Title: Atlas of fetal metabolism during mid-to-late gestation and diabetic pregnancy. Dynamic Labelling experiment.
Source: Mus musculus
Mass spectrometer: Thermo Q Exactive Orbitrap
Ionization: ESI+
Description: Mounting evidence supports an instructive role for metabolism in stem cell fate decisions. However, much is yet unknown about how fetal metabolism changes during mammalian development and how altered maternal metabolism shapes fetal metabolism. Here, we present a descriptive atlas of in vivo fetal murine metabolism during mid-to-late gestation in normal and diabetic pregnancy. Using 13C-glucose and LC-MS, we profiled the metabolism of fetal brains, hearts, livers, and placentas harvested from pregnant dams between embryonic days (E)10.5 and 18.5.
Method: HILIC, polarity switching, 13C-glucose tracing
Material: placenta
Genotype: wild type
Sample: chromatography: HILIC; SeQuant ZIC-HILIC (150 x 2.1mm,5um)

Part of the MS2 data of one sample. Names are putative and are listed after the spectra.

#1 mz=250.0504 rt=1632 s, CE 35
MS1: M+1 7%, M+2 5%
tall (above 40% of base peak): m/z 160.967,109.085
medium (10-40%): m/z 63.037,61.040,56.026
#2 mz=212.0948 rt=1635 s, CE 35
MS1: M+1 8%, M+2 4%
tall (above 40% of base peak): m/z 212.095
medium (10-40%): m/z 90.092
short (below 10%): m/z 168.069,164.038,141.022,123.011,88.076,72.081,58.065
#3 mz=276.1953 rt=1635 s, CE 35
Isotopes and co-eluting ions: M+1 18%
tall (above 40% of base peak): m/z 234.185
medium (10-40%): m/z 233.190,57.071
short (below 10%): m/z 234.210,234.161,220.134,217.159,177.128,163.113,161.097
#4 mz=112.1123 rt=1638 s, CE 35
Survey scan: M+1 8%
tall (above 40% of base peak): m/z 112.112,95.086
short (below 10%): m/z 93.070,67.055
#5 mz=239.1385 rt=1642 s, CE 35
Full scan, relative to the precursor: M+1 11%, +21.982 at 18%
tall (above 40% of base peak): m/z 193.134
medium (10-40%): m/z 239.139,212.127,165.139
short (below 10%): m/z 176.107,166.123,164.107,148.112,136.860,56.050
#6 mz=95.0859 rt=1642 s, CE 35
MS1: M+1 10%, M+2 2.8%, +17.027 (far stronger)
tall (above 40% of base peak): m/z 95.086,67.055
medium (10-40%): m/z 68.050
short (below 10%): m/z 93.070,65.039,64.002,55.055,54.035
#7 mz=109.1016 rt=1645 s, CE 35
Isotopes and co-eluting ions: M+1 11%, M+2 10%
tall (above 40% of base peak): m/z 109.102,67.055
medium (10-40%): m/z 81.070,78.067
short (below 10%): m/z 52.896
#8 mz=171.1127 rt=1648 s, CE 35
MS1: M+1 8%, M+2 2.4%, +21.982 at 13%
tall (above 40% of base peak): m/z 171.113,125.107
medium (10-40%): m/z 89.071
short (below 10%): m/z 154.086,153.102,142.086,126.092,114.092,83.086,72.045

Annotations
1 (250.0504): Ion formula C7H17KNO4S+; adduct and structure open. This ion alone may not settle the call.
2 (212.0948): Main product ions: 123.011 C3H7O3S+, 90.092 C4H12NO+. Ion formula C7H18NO4S+; adduct and structure open. Likely class: Organic sulfonic acids and derivatives. Estimated probability 1.00.
3 (276.1953): Ion formula C17H26NO2+; adduct and structure open.
4 (112.1123): Assigned ions: 95.086 C7H11+, 67.055 C5H7+. Ion formula C7H14N+; adduct and structure open. Estimated probability 1.00.
5 (239.1385): Fragments: 212.127 C11H18NO3+, 193.134 C11H17N2O+, 176.107 C11H14NO+, 165.139 C10H17N2+. Ion formula C12H19N2O3+; adduct and structure open. Likely class: Carboxylic acids and derivatives. Estimated probability 0.98.
Chance of each structure for C12H18N2O3 [M+H]+: 4% O=C(O)C1C2CNCC(C2)C2CCCC(=O)N21 | 4% 2-amino-6-(2-formyl-5-methylpyrrol-1-yl)hexanoic acid, Cc1ccc(C=O)n1CCCCC(N)C(=O)O (in silico) | 3% O=C(O)C1CC2(CN1)CC1(CCCC1)NC2=O | 89% none of these
6 (95.0859): Peaks explained: 67.055 C5H7+, 55.055 C4H7+. Ion formula C7H11+; adduct and structure open. Estimated probability 0.99.
7 (109.1016): Ion formula C8H13+; adduct and structure open.
8 (171.1127): Fragments: 154.086 C8H12NO2+, 126.092 C7H12NO+, 125.107 C7H13N2+, 114.092 C6H12NO+, 89.071 C3H9N2O+, 72.045 C3H6NO+. Ion formula C8H15N2O2+; adduct and structure open. Estimated probability 0.99.
